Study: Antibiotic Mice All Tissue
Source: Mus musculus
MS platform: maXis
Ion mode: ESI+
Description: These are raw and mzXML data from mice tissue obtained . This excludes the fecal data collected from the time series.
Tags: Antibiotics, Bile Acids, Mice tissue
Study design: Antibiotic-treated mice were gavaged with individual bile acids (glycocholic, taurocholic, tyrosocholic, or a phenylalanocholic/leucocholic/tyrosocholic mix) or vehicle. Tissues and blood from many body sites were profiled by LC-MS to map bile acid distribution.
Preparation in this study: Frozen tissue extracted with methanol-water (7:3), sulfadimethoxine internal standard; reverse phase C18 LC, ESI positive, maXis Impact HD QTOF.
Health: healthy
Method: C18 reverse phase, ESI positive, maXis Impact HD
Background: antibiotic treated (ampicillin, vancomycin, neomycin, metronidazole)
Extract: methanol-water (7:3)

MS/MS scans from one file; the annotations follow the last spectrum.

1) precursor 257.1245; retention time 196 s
**MAJOR (over 40%)** 110.0721 [C5H8N3+]
**MODERATE (10 to 40%)** 83.0602 [C4H7N2+], 93.0459 [C5H5N2+], 111.0765
**MINOR (up to 10%)** 81.0466, 84.0694, 87.0753, 120.0873, 130.0585, 158.0607
2) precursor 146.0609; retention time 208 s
**MAJOR (over 40%)** 89.0394 [C7H5+ (loss of C2H3NO)], 91.0546 [C7H7+ (loss of C2HNO)], 117.0585
**MODERATE (10 to 40%)** 90.0477, 92.0570, 115.0558, 116.0587, 118.0583, 142.0652, 143.0720
3) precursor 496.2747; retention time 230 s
**MAJOR (over 40%)** 126.0236 [C2H8NO3S+]
**MODERATE (10 to 40%)** 145.1024 [C11H13+], 159.1190, 177.1290 [C12H17O+], 185.1357 [C11H21S+], 208.0628, 337.2570, 355.2653, 462.2666, 480.2846
4) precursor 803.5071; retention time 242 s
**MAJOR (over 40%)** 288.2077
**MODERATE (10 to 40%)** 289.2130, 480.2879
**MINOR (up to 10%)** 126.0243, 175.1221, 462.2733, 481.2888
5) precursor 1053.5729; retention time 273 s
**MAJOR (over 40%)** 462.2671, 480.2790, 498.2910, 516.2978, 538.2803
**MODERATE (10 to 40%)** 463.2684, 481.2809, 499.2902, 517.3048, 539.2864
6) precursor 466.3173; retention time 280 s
**MAJOR (over 40%)** 145.1012 [C11H13+], 147.1168 [C11H15+], 159.1166 [C12H15+], 161.1304, 173.1314 [C13H17+], 177.1279 [C12H17O+], 185.1339 [C14H17+], 199.1486 [C15H19+], 319.2443 [C24H31+], 337.2533 [C24H33O+]
7) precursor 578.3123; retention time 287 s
**MAJOR (over 40%)** 148.0054, 524.2798, 542.2906, 543.2931, 578.3144 [C29H49NNaO7S+ (precursor)]
**MODERATE (10 to 40%)** 416.2950, 525.2881, 526.2901, 544.3145, 560.3077 [C29H47NNaO6S+ (loss of H2O)]
8) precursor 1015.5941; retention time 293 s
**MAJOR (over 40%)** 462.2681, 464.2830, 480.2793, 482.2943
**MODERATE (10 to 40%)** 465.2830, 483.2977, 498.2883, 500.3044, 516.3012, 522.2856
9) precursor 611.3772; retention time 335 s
**MAJOR (over 40%)** 253.1915, 255.2100 [C19H27+], 381.3147 [C27H41O+]
**MODERATE (10 to 40%)** 109.1010 [C8H13+], 141.0181 [C6H5O4+], 173.1324 [C13H17+], 213.1631 [C16H21+], 363.3026, 382.3129, 399.3248 [C27H43O2+]
10) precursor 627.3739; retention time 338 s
**MAJOR (over 40%)** 415.3201 [C27H43O3+]
**MODERATE (10 to 40%)** 107.0834, 110.0689, 149.1354, 161.1315 [C12H17+], 215.1815 [C16H23+], 247.1094, 397.3090 [C27H41O2+], 399.3214, 416.3298
11) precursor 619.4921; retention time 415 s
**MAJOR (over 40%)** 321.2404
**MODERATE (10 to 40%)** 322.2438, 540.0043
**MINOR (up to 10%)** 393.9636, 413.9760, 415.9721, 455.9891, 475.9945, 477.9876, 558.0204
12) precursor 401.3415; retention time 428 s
**MAJOR (over 40%)** 137.0603 [C8H9O2+]
**MODERATE (10 to 40%)** 138.0645, 163.0773 [C10H11O2+], 177.0925 [C11H13O2+], 191.1077 [C12H15O2+]
**MINOR (up to 10%)** 109.0656 [C7H9O+], 121.0630, 149.1232, 151.0766 [C9H11O2+], 178.0939
13) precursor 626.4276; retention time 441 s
**MAJOR (over 40%)** 151.0755 [C9H11O2+], 191.1065 [C12H15O2+]
**MODERATE (10 to 40%)** 152.0784, 175.0768 [C11H11O2+]
**MINOR (up to 10%)** 141.0161, 192.1101, 205.1236 [C13H17O2+], 291.0898, 623.0361, 624.0283
14) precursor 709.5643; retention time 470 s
**MAJOR (over 40%)** 245.2247, 263.2377 [C18H31O+]
**MODERATE (10 to 40%)** 109.1021 [C8H13+], 161.1315 [C12H17+], 163.1466, 165.1632 [C12H21+], 175.1476 [C13H19+], 264.2364, 337.2744 [C21H37O3+]
**MINOR (up to 10%)** 137.1358
15) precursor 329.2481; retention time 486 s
**MAJOR (over 40%)** 91.0551 [C7H7+], 93.0704 [C7H9+], 105.0703 [C8H9+], 107.0863 [C8H11+], 117.0704 [C9H9+], 119.0867 [C9H11+], 129.0698 [C10H9+], 131.0862 [C10H11+], 133.1031 [C10H13+], 145.1015 [C11H13+]
16) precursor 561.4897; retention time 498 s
**MAJOR (over 40%)** 95.0867 [C7H11+], 97.1012 [C7H13+], 109.1013 [C8H13+], 133.1020 [C10H13+], 147.1183 [C11H15+], 161.1339 [C12H17+], 175.1494 [C13H19+], 245.2278 [C18H29+], 263.2413, 561.4890 [C36H65O4+ (precursor)]

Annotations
1 (257.1245): Ion C10H17N4O4+, likely [M+H]+ of C10H16N4O4; structure open. Class: Carboxylic acids and derivatives.
Candidates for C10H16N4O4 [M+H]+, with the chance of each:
Histidylthreonine, CC(O)C(NC(=O)C(N)Cc1c[nH]cn1)C(=O)O, p=0.42
Thr-His, CC(O)C(N)C(=O)NC(Cc1cnc[nH]1)C(=O)O, p=0.07
other, p=0.51
2 (146.0609): Composition C9H8NO+; not identified further.
3 (496.2747): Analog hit: taurohyocholic acid | CC(CCC(=O)NCCS(=O)(=O)O)C1CCC2C3C(O)C(O)C4CC(O)CCC4(C)C3CCC12C | [M+H-H2O]+ | delta -2.0157 | -H2. That gives C26H42NO6S+. Treat the relationship as a lead only.
4 (803.5071): No confident match or formula.
5 (1053.5729): Composition C52H90N2NaO14S2+; not identified further. Estimated probability 1.00.
6 (466.3173): [M+H]+ of C26H43NO6: glycohyocholic acid, CC(CCC(=O)NCC(=O)O)C1CCC2C3C(O)C(O)C4CC(O)CCC4(C)C3CCC12C, or an isomer much like it. Estimated probability 0.92.
Candidates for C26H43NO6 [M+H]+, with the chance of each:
glycohyocholic acid, CC(CCC(=O)NCC(=O)O)C1CCC2C3C(O)C(O)C4CC(O)CCC4(C)C3CCC12C, p=0.23
CC(CCC(=O)NCC(=O)O)C1CCC2C3CC(O)C4CC(O)CCC4(C)C3CC(O)C12C, p=0.10
CC(CCC(=O)NCC(=O)O)C1CCC2C3(O)CCC4CC(O)CCC4(C)C3CC(O)C12C, p=0.05
CC12CCC3C(CCC4CCC(O)C(O)C43C)C1CCC2C(CO)CCC(=O)NCC(=O)O, p=0.04
CC(CCC(=O)NCC(=O)O)C1CCC2C3CC(O)C4(O)CC(O)CCC4(C)C3CCC12C, p=0.04
other, p=0.54
7 (578.3123): Ion C29H49NNaO7S+, likely [M+Na]+ of C29H49NO7S; structure open. Estimated probability 0.92.
Candidates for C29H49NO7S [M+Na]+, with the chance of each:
CC(=CCCC(C)C1CCC2C3C(O)CC4CC(O)CCC4(C)C3CC(O)C12C)C(=O)NCCS(=O)(=O)O (in silico), p=0.11
CC(=CCCC(C)C1CCC2C3C(O)C(O)C4CC(O)CCC4(C)C3CCC12C)C(=O)NCCS(=O)(=O)O (in silico), p=0.04
other, p=0.85
8 (1015.5941): Unknown.
9 (611.3772): Composition C33H55O10+; not identified further.
10 (627.3739): Composition C33H55O11+; not identified further.
11 (619.4921): Composition C36H68NaO6+; not identified further. Estimated probability 0.90.
12 (401.3415): Composition C27H45O2+; not identified further.
Candidates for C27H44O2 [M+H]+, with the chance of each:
CC(=CCCC1(C)CCc2cc(O)cc(C)c2O1)CCCC(C)CCCC(C)C, p=0.30
other, p=0.70
13 (626.4276): Ion C34H60NO9+, likely [M+NH4]+ of C34H56O9; structure open. Class: Prenol lipids. Estimated probability 0.94.
14 (709.5643): Composition C42H77O8+; not identified further.
15 (329.2481): Composition C22H33O2+; not identified further.
16 (561.4897): Composition C36H65O4+; not identified further. Class: Fatty Acyls. Estimated probability 1.00.
